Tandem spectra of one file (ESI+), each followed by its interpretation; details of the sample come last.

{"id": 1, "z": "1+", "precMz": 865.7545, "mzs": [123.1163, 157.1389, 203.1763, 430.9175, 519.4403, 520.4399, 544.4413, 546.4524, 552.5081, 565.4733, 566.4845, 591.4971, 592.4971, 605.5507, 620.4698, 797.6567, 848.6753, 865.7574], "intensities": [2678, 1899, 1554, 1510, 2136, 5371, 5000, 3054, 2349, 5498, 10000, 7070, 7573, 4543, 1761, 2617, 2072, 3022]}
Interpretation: No annotation.

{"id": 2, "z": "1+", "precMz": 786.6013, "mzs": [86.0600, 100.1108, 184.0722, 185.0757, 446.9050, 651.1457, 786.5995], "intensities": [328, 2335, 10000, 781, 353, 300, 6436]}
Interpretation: phosphatidylcholine; PC 36:2; C44H84NO8P; [M+H]+.
Assigned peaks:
100.1108 C6H14N+
184.0722 C5H15NO4P+
786.5995 C44H85NO8P+ (precursor)

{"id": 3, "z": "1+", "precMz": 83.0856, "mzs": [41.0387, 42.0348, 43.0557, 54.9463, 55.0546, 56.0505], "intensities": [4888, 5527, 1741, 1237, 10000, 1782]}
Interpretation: Composition C6H11+; not identified further.
Assigned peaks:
41.0387 C3H5+ loss of C3H6
55.0546 C4H7+ loss of C2H4

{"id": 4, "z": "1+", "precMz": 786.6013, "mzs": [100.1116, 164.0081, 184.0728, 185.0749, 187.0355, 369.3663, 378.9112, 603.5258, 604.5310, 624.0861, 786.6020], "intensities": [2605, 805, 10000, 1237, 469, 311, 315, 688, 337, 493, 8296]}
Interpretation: PC 36:2, C44H84NO8P, [M+H]+; phosphatidylcholine by its class-specific fragments.
Assigned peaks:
100.1116 C6H14N+
184.0728 C5H15NO4P+
187.0355 C4H12O6P+
786.6020 C44H85NO8P+ (precursor)

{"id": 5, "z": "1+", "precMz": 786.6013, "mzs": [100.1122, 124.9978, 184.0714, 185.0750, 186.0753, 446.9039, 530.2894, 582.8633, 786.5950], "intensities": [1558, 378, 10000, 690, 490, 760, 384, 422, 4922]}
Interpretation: [M+H]+ of PC 36:2, C44H84NO8P (rule-based lipid annotation).
Assigned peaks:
100.1122 C6H14N+
786.5950 C44H85NO8P+ (precursor)

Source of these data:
Organism: Homo sapiens
Mass spectrometer: 6545 Q-TOF LC/MS
Project: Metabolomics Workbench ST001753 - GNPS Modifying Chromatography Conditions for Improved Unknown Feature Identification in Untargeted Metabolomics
Keywords: GNPS
Accession: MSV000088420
